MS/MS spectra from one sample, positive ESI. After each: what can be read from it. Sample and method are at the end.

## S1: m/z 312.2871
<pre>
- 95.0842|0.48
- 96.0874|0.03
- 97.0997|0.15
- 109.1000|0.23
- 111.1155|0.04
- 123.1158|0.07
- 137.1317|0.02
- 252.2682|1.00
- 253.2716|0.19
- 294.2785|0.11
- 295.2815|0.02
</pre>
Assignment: Ion formula probably C19H38NO2+. (p = 0.74). Elutes at 703 s.
Peaks: 294.2785 C19H36NO+ (loss of H2O); 252.2682 C17H34N+ (loss of C2H4O2); 123.1158 C9H15+ (loss of C10H23NO2); 109.1000 C8H13+; 97.0997 C7H13+; 95.0842 C7H11+

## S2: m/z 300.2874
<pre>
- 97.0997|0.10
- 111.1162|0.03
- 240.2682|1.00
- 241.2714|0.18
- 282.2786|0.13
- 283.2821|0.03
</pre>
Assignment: Likely formula C18H37NO2 ([M+H]+, ion C18H38NO2+). (p = 0.98). Elutes at 701 s.
Peaks: 282.2786 C18H36NO+ (loss of H2O); 240.2682 C16H34N+ (loss of C2H4O2); 97.0997 C7H13+
Structure candidates for C18H37NO2 [M+H]+, most likely first: N-[(2S,3R)-3-hydroxyhexadecan-2-yl]acetamide, CCCCCCCCCCCCCC(O)C(C)NC(C)=O 0.22; N-(16-hydroxyhexadecyl)acetamide, CC(=O)NCCCCCCCCCCCCCCCCO 0.18; N-(2-hydroxyhexadecan-6-yl)acetamide, CCCCCCCCCCC(CCCC(C)O)NC(C)=O 0.03; none of these 0.57

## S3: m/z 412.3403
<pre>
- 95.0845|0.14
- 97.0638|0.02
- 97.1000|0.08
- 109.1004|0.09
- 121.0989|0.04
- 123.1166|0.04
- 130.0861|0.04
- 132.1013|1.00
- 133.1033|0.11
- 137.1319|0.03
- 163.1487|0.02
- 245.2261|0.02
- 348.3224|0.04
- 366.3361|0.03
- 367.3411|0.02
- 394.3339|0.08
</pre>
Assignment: Ion formula C24H46NO4+; adduct and structure open. (p = 1.00). Elutes at 739 s.
Peaks: 394.3339 C24H44NO3+ (loss of H2O); 348.3224 C23H42NO+ (loss of CH2O2 + H2O); 132.1013 C6H14NO2+; 123.1166 C9H15+; 121.0989 C9H13+; 109.1004 C8H13+; 97.1000 C7H13+; 95.0845 C7H11+

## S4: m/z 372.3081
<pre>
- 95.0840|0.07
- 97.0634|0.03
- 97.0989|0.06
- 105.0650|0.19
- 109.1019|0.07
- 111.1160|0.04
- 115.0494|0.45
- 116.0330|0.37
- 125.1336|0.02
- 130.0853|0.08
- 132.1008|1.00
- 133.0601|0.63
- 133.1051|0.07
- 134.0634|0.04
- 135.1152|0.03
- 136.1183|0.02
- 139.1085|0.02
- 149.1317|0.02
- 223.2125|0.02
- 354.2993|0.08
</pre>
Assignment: Ion formula C21H42NO4+; adduct and structure open. (p = 0.92). Elutes at 688 s.
Peaks: 354.2993 C21H40NO3+ (loss of H2O); 132.1008 C6H14NO2+; 130.0853 C6H12NO2+; 116.0330 C4H6NO3+; 111.1160 C8H15+; 109.1019 C8H13+; 97.0989 C7H13+; 95.0840 C7H11+

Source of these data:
Species: Photorhabdus or Xenorhabdus
MS platform: impact
Preparation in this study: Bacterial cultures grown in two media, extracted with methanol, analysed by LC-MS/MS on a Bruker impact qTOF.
This injection: extract: methanol; material: bacterial culture extract; method: Bruker impact qTOF LC-MS/MS
Project: PhotoXeno Thai screen
Keywords: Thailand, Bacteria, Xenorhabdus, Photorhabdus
